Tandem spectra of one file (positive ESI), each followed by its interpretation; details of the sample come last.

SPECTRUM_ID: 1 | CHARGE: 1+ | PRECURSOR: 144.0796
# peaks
productMz=50.0152 | relInt=60
productMz=51.0219 | relInt=100 | id=C4H3+ (loss of C6H7N)
productMz=52.0152 | relInt=18
productMz=63.0232 | relInt=23 | id=C5H3+ (loss of C5H7N)
productMz=65.0382 | relInt=73 | id=C5H5+ (loss of C5H5N)
productMz=66.0428 | relInt=18
productMz=68.9770 | relInt=12
productMz=74.0154 | relInt=11
productMz=75.0214 | relInt=40
productMz=76.0283 | relInt=27
productMz=77.0382 | relInt=13 | id=C6H5+ (loss of C4H5N)
productMz=78.0344 | relInt=14 | id=C5H4N+ (loss of C5H6)
productMz=89.0374 | relInt=10 | id=C7H5+ (loss of C3H5N)
productMz=115.0515 | relInt=15
Assignment: Composition C10H10N+; not identified further. Likely class: Quinolines and derivatives. Estimated probability 1.00. Observed at 0.9 min.

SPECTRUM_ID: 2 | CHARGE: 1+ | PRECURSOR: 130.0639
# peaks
productMz=50.0147 | relInt=15
productMz=51.0224 | relInt=100 | id=C4H3+ (loss of C5H5N)
productMz=52.0246 | relInt=2
productMz=56.9650 | relInt=1
productMz=62.0158 | relInt=4
productMz=63.0219 | relInt=5 | id=C5H3+ (loss of C4H5N)
productMz=73.0062 | relInt=4
productMz=74.0161 | relInt=8
productMz=75.0209 | relInt=3
productMz=77.0383 | relInt=15 | id=C6H5+ phenyl
productMz=87.9082 | relInt=4
Assignment: C9H7N, seen as [M+H]+. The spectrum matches Quinoline, c1ccc2ncccc2c1 (MSI level 2). A positional isomer or stereoisomer could give the same spectrum. Observed at 0.8 min.

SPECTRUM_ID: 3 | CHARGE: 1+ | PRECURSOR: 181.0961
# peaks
productMz=51.0219 | relInt=13 | id=C4H3+ (loss of C5H10N2O2)
productMz=52.0316 | relInt=12
productMz=53.0363 | relInt=9
productMz=55.9347 | relInt=8
productMz=56.0499 | relInt=3
productMz=68.0478 | relInt=15 | id=C4H6N+ (loss of C5H7NO2)
productMz=70.0640 | relInt=100 | id=C4H8N+ (loss of C5H5NO2)
productMz=80.0522 | relInt=5
productMz=85.9773 | relInt=16
productMz=102.0303 | relInt=14
productMz=104.0489 | relInt=9 | id=C7H6N+ (loss of C2H7NO2)
Assignment: Composition C9H13N2O2+; not identified further. Estimated probability 0.99. Observed at 0.6 min.

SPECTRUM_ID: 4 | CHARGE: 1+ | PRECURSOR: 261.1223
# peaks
productMz=51.0217 | relInt=27 | id=C4H3+
productMz=53.0396 | relInt=17 | id=C4H5+
productMz=55.0169 | relInt=27 | id=C3H3O+
productMz=65.0384 | relInt=14 | id=C5H5+ (loss of C9H12N2O3)
productMz=69.0548 | relInt=7
productMz=70.0649 | relInt=74 | id=C4H8N+ (loss of C10H9NO3)
productMz=71.0655 | relInt=7
productMz=77.0375 | relInt=100 | id=C6H5+ (loss of C8H12N2O3)
productMz=78.0396 | relInt=16
productMz=79.0522 | relInt=22
productMz=81.0319 | relInt=7 | id=C5H5O+ (loss of C9H12N2O2)
productMz=84.0291 | relInt=12
productMz=91.0535 | relInt=16 | id=C7H7+ (loss of C7H10N2O3)
productMz=107.0464 | relInt=61 | id=C2H7N2O3+ (loss of C12H10)
Assignment: cyclo(tyrosyl-prolyl), O=C1NC(Cc2ccc(O)cc2)C(=O)N2CCCC12 or a close isomer (C14H16N2O3, [M+H]+). Likely class: Carboxylic acids and derivatives. Estimated probability 0.91. Observed at 1.0 min.
Possible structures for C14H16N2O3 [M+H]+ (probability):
- cyclo(tyrosyl-prolyl), O=C1NC(Cc2ccc(O)cc2)C(=O)N2CCCC12 (0.91)
- not listed (0.09)

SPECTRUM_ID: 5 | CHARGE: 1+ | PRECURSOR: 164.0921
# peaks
productMz=53.0233 | relInt=33
productMz=54.0317 | relInt=16
productMz=55.0247 | relInt=21
productMz=65.0109 | relInt=68
productMz=65.0348 | relInt=27
productMz=66.0217 | relInt=100
productMz=67.0253 | relInt=26
productMz=67.0411 | relInt=35
productMz=69.0429 | relInt=26 | id=C3H5N2+ (loss of C4H5N3)
productMz=77.0140 | relInt=46 | id=C4HN2+ (loss of C3H9N3)
productMz=78.0327 | relInt=21 | id=C5H4N+ (loss of C2H6N4)
productMz=80.0472 | relInt=17
productMz=93.0292 | relInt=19
productMz=94.0392 | relInt=32 | id=C4H4N3+ (loss of C3H6N2)
Assignment: Likely formula C7H9N5 ([M+H]+, ion C7H10N5+). Estimated probability 0.90. Observed at 0.6 min.
Possible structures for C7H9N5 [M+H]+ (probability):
- 6-dimethylaminopurine, CN(C)c1ncnc2nc[nH]c12 (0.29)
- not listed (0.71)

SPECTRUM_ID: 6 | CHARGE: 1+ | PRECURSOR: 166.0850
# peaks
productMz=51.0217 | relInt=100 | id=C4H3+ (loss of C5H9NO2)
productMz=53.0002 | relInt=14
productMz=53.0397 | relInt=44 | id=C4H5+ (loss of C5H7NO2)
productMz=54.0344 | relInt=19 | id=C3H4N+ (loss of C6H8O2)
productMz=63.0208 | relInt=34
productMz=65.0381 | relInt=34 | id=C5H5+ (loss of C4H7NO2)
productMz=68.0525 | relInt=18
productMz=72.9368 | relInt=11
productMz=74.0141 | relInt=11
productMz=79.0394 | relInt=9
productMz=80.0484 | relInt=20 | id=C5H6N+ (loss of C4H6O2)
productMz=89.0389 | relInt=9 | id=C7H5+ (loss of C2H7NO2)
productMz=94.0668 | relInt=11
productMz=104.0459 | relInt=18
Assignment: Likely formula C9H11NO2 ([M+H]+, ion C9H12NO2+). Estimated probability 0.97. Observed at 0.8 min.
Possible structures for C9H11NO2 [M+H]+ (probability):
- 4-Hydroxy-1-(3-pyridinyl)-1-butanone, O=C(CCCO)c1cccnc1 (0.21)
- OCCOC=Nc1ccccc1 (in silico) (0.09)
- 5-morpholin-4-ylpent-2-en-4-ynal, O=CC=CC#CN1CCOCC1 (0.08)
- not listed (0.62)

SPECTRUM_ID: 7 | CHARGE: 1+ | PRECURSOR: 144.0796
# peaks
productMz=50.0147 | relInt=54
productMz=51.0225 | relInt=100 | id=C4H3+ (loss of C6H7N)
productMz=52.0282 | relInt=24
productMz=62.0156 | relInt=14
productMz=63.0219 | relInt=37 | id=C5H3+ (loss of C5H7N)
productMz=65.0365 | relInt=33
productMz=66.0429 | relInt=22
productMz=74.0151 | relInt=23
productMz=75.0249 | relInt=22
productMz=76.0282 | relInt=29
productMz=77.0397 | relInt=17 | id=C6H5+ (loss of C4H5N)
productMz=78.0315 | relInt=15
productMz=89.0388 | relInt=52 | id=C7H5+ (loss of C3H5N)
productMz=101.0338 | relInt=14
Assignment: Composition C10H10N+; not identified further. Likely class: Quinolines and derivatives. Estimated probability 1.00. Observed at 0.9 min.

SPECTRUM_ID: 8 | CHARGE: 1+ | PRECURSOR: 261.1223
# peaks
productMz=51.0223 | relInt=13 | id=C4H3+
productMz=53.0373 | relInt=7 | id=C4H5+
productMz=55.0174 | relInt=6 | id=C3H3O+
productMz=55.0534 | relInt=12 | id=C4H7+
productMz=65.0382 | relInt=9 | id=C5H5+ (loss of C9H12N2O3)
productMz=68.0495 | relInt=5 | id=C4H6N+ (loss of C10H11NO3)
productMz=70.0645 | relInt=100 | id=C4H8N+ (loss of C10H9NO3)
productMz=77.0365 | relInt=73
productMz=79.0184 | relInt=4 | id=C5H3O+ (loss of C9H14N2O2)
productMz=81.0457 | relInt=4 | id=C4H5N2+ (loss of C10H12O3)
productMz=91.0536 | relInt=21 | id=C7H7+ (loss of C7H10N2O3)
productMz=92.0197 | relInt=4
productMz=107.0477 | relInt=27 | id=C7H7O+ (loss of C7H10N2O2)
productMz=108.0474 | relInt=8
Assignment: cyclo(tyrosyl-prolyl), O=C1NC(Cc2ccc(O)cc2)C(=O)N2CCCC12 or a close isomer (C14H16N2O3, [M+H]+). Estimated probability 0.91. Observed at 1.0 min.
Possible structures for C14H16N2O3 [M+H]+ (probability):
- cyclo(tyrosyl-prolyl), O=C1NC(Cc2ccc(O)cc2)C(=O)N2CCCC12 (0.91)
- not listed (0.09)

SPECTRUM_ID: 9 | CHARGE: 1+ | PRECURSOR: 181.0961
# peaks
productMz=51.0199 | relInt=4
productMz=53.0357 | relInt=13
productMz=54.0343 | relInt=8 | id=C3H4N+ (loss of C6H9NO2)
productMz=54.0445 | relInt=19
productMz=56.0138 | relInt=22 | id=C2H2NO+ (loss of C7H11NO)
productMz=63.0216 | relInt=8 | id=C5H3+ (loss of C4H10N2O2)
productMz=67.0392 | relInt=4
productMz=68.0491 | relInt=33 | id=C4H6N+ (loss of C5H7NO2)
productMz=69.9610 | relInt=7
productMz=70.0652 | relInt=100 | id=C4H8N+ (loss of C5H5NO2)
productMz=71.0718 | relInt=11
productMz=72.9364 | relInt=17
productMz=78.0312 | relInt=17
productMz=139.0164 | relInt=4
Assignment: Composition C9H13N2O2+; not identified further. Estimated probability 0.99. Observed at 0.6 min.

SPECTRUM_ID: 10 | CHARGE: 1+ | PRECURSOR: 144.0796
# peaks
productMz=50.0150 | relInt=43
productMz=51.0225 | relInt=100 | id=C4H3+ (loss of C6H7N)
productMz=61.0063 | relInt=17
productMz=62.0170 | relInt=13
productMz=63.0215 | relInt=25 | id=C5H3+ (loss of C5H7N)
productMz=65.0372 | relInt=43 | id=C5H5+ (loss of C5H5N)
productMz=68.0111 | relInt=12
productMz=74.0160 | relInt=15
productMz=75.0231 | relInt=21
productMz=76.0325 | relInt=17
productMz=77.0362 | relInt=27
productMz=78.0334 | relInt=14 | id=C5H4N+ (loss of C5H6)
productMz=89.0384 | relInt=56 | id=C7H5+ (loss of C3H5N)
productMz=115.0571 | relInt=14
Assignment: Composition C10H10N+; not identified further. Estimated probability 1.00. Observed at 0.9 min.

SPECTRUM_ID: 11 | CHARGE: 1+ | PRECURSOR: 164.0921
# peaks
productMz=51.0097 | relInt=13
productMz=52.0186 | relInt=31 | id=C3H2N+ (loss of C4H8N4)
productMz=54.0195 | relInt=52
productMz=54.0367 | relInt=27
productMz=65.0106 | relInt=46
productMz=66.0202 | relInt=100
productMz=67.0271 | relInt=18
productMz=71.0570 | relInt=18
productMz=78.0331 | relInt=20 | id=C5H4N+ (loss of C2H6N4)
productMz=80.0494 | relInt=28 | id=C5H6N+ (loss of C2H4N4)
productMz=82.0481 | relInt=45
productMz=93.0312 | relInt=45
productMz=95.0610 | relInt=28 | id=C5H7N2+ (loss of C2H3N3)
productMz=121.0464 | relInt=15
Assignment: Likely formula C7H9N5 ([M+H]+, ion C7H10N5+). Estimated probability 0.92. Observed at 0.7 min.
Possible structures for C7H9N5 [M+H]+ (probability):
- 6-dimethylaminopurine, CN(C)c1ncnc2nc[nH]c12 (0.39)
- not listed (0.61)

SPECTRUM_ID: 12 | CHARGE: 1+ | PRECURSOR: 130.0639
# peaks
productMz=50.0153 | relInt=36
productMz=51.0224 | relInt=100 | id=C4H3+ (loss of C5H5N)
productMz=52.0260 | relInt=6
productMz=55.9337 | relInt=4
productMz=62.0122 | relInt=2
productMz=63.0212 | relInt=10 | id=C5H3+ (loss of C4H5N)
productMz=64.0272 | relInt=6
productMz=65.0249 | relInt=2
productMz=74.0154 | relInt=14
productMz=75.0176 | relInt=4
productMz=76.0270 | relInt=8
productMz=77.0368 | relInt=13 | id=C6H5+ phenyl
Assignment: [M+H]+, C9H7N, c1ccc2ncccc2c1, Quinoline [level 2] Regioisomers cannot be ruled out by MS2. Compound class: Organoheterocyclic compounds > Quinolines and derivatives. Observed at 0.9 min.

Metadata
Sample origin: Antarctic bacteria
Acquired on: Agilent QTOF
Preparation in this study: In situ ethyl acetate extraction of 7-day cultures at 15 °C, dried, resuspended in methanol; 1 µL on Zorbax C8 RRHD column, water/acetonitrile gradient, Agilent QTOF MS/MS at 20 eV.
This injection: medium: ISP2
Dataset: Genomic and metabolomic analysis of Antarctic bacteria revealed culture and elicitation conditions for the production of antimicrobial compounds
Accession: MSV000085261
